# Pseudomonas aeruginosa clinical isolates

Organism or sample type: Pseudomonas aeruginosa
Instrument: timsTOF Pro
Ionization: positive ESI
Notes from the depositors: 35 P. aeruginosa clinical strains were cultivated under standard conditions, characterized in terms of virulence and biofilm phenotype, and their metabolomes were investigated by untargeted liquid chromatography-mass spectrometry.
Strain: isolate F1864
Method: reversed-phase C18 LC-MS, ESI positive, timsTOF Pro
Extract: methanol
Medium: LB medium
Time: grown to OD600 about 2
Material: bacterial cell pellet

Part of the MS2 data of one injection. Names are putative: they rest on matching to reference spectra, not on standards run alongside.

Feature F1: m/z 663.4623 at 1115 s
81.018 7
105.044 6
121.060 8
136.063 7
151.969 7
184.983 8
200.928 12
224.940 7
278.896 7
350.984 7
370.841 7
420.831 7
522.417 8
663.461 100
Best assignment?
No annotation.

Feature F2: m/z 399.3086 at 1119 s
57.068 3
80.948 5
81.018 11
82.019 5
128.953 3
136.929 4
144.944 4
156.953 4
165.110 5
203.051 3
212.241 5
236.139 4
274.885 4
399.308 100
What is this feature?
Unassigned.

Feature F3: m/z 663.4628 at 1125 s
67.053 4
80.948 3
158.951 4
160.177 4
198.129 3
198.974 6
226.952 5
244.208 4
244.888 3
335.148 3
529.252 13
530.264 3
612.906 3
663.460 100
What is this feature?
Not annotated.

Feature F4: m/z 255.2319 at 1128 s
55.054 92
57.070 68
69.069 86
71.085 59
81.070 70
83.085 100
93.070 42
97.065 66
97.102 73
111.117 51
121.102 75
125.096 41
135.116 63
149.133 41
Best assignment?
The ion is C16H31O2+. Class: Fatty Acyls.
Annotated peaks: m/z 135.116 C10H15+; m/z 125.096 C8H13O+; m/z 121.102 C9H13+; m/z 111.117 C8H15+; m/z 97.102 C7H13+; m/z 97.065 C6H9O+; m/z 93.070 C7H9+; m/z 83.085 C6H11+; m/z 81.070 C6H9+; m/z 71.085 C5H11+; m/z 69.069 C5H9+; m/z 57.070 C4H9+; m/z 55.054 C4H7+

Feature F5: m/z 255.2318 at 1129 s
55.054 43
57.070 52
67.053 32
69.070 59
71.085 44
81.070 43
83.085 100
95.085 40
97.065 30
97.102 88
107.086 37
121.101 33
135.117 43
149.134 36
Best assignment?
The ion is C16H31O2+. Class: Fatty Acyls.
Annotated peaks: m/z 135.117 C10H15+; m/z 121.101 C9H13+; m/z 107.086 C8H11+; m/z 97.102 C7H13+; m/z 97.065 C6H9O+; m/z 95.085 C7H11+; m/z 83.085 C6H11+; m/z 81.070 C6H9+; m/z 71.085 C5H11+; m/z 69.070 C5H9+; m/z 67.053 C5H7+; m/z 57.070 C4H9+; m/z 55.054 C4H7+

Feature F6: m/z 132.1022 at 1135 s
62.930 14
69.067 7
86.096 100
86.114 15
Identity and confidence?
Likely formula C6H13NO2 ([M+H]+, ion C6H14NO2+). Class: Carboxylic acids and derivatives.
Structure candidates for C6H13NO2 [M+H]+, most likely first: Leucine, CC(C)CC(N)C(=O)O 37%; Norleucine, CCCCC(N)C(=O)O 8%; Isoleucine, CCC(C)C(N)C(=O)O 3%; not listed 52%
Annotated peaks: m/z 86.096 C5H12N+

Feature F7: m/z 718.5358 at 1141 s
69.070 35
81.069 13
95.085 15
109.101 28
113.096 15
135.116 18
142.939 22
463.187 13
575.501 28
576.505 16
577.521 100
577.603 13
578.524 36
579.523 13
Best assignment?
[M+H]+ of PE 34:1, C39H76NO8P (rule-based lipid annotation).
Annotated peaks: m/z 577.521 C37H69O4+; m/z 135.116 C10H15+; m/z 113.096 C7H13O+; m/z 109.101 C8H13+; m/z 95.085 C7H11+; m/z 81.069 C6H9+; m/z 69.070 C5H9+

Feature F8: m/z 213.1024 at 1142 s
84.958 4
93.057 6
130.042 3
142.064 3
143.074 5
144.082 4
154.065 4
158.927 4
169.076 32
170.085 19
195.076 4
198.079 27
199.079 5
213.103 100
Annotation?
[M+H]+ of C13H12N2O. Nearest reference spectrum Harmine, [nH]1c2cc(OC)ccc2c2ccnc(C)c12; the fit is partial, so an isomer is as likely.
Annotated peaks: m/z 213.103 precursor; m/z 198.079 C12H10N2O+•; m/z 170.085 C11H10N2+•; m/z 169.076 C11H9N2+; m/z 143.074 C10H9N+•; m/z 93.057 C6H7N+•

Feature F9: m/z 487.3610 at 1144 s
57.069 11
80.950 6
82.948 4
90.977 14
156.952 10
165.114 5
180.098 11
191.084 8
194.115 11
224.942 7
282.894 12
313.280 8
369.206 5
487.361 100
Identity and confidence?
No confident match or formula.

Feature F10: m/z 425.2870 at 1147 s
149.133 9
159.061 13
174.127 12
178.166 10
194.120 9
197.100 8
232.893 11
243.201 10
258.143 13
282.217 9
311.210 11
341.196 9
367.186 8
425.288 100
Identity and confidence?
Not annotated.

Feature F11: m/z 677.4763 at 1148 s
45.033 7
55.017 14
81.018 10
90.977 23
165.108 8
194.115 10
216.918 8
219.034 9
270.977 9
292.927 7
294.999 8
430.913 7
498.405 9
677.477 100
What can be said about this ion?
Unknown.

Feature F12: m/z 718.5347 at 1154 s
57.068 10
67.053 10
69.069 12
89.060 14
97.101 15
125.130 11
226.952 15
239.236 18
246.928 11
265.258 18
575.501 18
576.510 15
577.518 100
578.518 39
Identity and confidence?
[M+H]+ of PE 34:1, C39H76NO8P (rule-based lipid annotation).
Annotated peaks: m/z 578.518 C36H68NO4+; m/z 577.518 C37H69O4+; m/z 576.510 C37H68O4+•; m/z 575.501 C37H67O4+; m/z 97.101 C7H13+; m/z 69.069 C5H9+

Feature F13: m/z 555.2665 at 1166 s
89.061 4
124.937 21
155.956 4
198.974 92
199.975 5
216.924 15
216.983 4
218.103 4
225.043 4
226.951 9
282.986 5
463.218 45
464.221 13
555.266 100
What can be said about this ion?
Unassigned.

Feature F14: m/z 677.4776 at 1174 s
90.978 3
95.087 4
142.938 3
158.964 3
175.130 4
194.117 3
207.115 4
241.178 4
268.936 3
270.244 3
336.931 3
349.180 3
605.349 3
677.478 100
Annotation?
Not annotated.

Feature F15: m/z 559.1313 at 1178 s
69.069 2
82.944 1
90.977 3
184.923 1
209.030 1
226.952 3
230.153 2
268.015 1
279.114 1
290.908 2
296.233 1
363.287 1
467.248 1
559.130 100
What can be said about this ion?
Unknown.

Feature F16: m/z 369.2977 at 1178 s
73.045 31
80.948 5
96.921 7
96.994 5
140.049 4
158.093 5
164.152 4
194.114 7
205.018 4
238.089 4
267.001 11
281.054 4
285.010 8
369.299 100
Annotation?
No confident match or formula.

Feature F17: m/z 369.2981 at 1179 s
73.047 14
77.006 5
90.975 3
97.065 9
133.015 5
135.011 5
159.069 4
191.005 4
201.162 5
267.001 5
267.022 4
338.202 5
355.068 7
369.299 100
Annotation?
No confident match or formula.

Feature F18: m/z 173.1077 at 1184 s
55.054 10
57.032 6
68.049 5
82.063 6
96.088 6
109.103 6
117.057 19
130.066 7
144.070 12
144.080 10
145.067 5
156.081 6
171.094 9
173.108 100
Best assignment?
The ion is C11H13N2+.
Annotated peaks: m/z 173.108 precursor; m/z 156.081 C11H10N+; m/z 144.080 C10H10N+; m/z 130.066 C9H8N+; m/z 117.057 C8H7N+•; m/z 68.049 C4H6N+; m/z 55.054 C4H7+

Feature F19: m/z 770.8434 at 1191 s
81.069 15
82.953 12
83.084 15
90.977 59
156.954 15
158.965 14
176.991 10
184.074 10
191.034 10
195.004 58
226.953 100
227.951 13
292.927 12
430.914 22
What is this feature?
Unknown.

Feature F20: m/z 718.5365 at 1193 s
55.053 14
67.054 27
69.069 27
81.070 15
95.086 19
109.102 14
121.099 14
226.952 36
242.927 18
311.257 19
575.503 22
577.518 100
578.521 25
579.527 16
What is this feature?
phosphatidylethanolamine; PE 34:1; C39H76NO8P; [M+H]+.
Annotated peaks: m/z 577.518 C37H69O4+; m/z 575.503 C37H67O4+; m/z 109.102 C8H13+; m/z 95.086 C7H11+; m/z 81.070 C6H9+; m/z 67.054 C5H7+

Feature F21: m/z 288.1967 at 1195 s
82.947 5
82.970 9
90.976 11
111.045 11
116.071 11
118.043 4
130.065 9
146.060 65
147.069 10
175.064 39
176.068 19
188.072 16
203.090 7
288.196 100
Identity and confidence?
The ion is C18H26NO2+.
Annotated peaks: m/z 288.196 precursor; m/z 188.072 C11H10NO2+; m/z 175.064 C10H9NO2+•; m/z 146.060 C9H8NO+; m/z 130.065 C9H8N+; m/z 116.071 C5H10NO2+; m/z 111.045 C6H7O2+

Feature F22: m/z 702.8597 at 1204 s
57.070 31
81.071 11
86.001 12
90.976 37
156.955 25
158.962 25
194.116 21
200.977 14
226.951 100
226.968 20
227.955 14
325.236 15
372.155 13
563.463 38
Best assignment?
Unassigned.

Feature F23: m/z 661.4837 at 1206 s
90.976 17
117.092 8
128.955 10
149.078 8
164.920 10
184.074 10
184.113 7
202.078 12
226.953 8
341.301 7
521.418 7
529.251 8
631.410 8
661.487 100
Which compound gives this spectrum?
Unknown.

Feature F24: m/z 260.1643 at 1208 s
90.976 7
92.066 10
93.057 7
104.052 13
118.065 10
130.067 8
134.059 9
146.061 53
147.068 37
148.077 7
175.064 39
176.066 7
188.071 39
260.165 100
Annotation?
Level 3: C16H21NO2 | [M+H]+ | 2-heptyl-3-hydroxy-4(1H)-Quinolone or isomer | c1cccc2[nH]c(CCCCCCC)c(O)c(=O)c12.
Annotated peaks: m/z 260.165 precursor; m/z 188.071 C11H10NO2+; m/z 175.064 C10H9NO2+•; m/z 147.068 C9H9NO+•; m/z 146.061 C9H8NO+; m/z 118.065 C8H8N+; m/z 93.057 C6H7N+•

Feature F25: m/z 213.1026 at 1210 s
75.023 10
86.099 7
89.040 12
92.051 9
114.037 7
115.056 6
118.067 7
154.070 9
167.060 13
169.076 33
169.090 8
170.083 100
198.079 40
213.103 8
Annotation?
Likely formula C13H12N2O ([M+H]+, ion C13H13N2O+).
Structure candidates for C13H12N2O [M+H]+, most likely first: Harmine, COc1ccc2c(c1)[nH]c1c(C)nccc12 30%; 6-Methoxyharman, COc1ccc2[nH]c3c(C)nccc3c2c1 13%; not listed 57%
Annotated peaks: m/z 213.103 precursor; m/z 198.079 C12H10N2O+•; m/z 170.083 C11H10N2+•; m/z 169.076 C11H9N2+; m/z 167.060 C11H7N2+

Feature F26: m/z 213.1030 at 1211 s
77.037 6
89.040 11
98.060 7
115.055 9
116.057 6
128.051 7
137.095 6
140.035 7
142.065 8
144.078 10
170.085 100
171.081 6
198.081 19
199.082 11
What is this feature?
Likely formula C13H12N2O ([M+H]+, ion C13H13N2O+).
Structure candidates for C13H12N2O [M+H]+, most likely first: Harmine, COc1ccc2c(c1)[nH]c1c(C)nccc12 21%; 6-Methoxyharman, COc1ccc2[nH]c3c(C)nccc3c2c1 8%; 7-methoxy-1-methyl-2H-pyrido[3,4-b]indole, COc1ccc2c3cc[nH]c(C)c-3nc2c1 7%; not listed 64%
Annotated peaks: m/z 171.081 C12H11O+; m/z 170.085 C11H10N2+•; m/z 142.065 C10H8N+; m/z 115.055 C9H7+; m/z 98.060 C5H8NO+

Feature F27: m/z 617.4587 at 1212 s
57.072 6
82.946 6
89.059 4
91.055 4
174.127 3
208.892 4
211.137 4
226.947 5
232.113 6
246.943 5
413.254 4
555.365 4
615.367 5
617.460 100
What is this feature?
Not annotated.

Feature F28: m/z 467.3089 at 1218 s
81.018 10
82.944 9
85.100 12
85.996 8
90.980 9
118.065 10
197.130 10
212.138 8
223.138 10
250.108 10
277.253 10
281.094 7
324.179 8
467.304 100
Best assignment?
Not annotated.

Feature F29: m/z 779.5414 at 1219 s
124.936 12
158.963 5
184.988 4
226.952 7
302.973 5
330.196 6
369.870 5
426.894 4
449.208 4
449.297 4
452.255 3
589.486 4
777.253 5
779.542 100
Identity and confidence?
Unknown.

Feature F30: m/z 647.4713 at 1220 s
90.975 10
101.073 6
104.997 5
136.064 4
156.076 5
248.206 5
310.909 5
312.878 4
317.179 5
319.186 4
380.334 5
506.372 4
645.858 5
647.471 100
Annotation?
Unassigned.

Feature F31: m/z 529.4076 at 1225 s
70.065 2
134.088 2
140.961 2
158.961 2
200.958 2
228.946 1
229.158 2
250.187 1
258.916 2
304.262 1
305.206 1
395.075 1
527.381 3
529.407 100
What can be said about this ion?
No annotation.

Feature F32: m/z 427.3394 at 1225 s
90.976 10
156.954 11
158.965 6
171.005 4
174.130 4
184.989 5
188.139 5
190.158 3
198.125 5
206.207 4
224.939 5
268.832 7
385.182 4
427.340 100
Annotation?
Not annotated.

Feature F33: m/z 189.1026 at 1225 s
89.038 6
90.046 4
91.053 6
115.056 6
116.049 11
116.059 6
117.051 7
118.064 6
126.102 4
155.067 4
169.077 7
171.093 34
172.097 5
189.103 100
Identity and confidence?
Likely formula C11H12N2O ([M+H]+, ion C11H13N2O+).
Structure candidates for C11H12N2O [M+H]+, most likely first: (2,3-dimethylquinoxalin-5-yl)methanol, Cc1nc2cccc(CO)c2nc1C 6%; 5-methyl-2,3-dihydroimidazo[1,2-b]isoindol-5-ol, CC1(O)c2ccccc2C2=NCCN21 5%; not listed 89%
Annotated peaks: m/z 189.103 precursor; m/z 171.093 C11H11N2+; m/z 118.064 C8H8N+; m/z 116.049 C8H6N+; m/z 90.046 C7H6+•; m/z 89.038 C7H5+
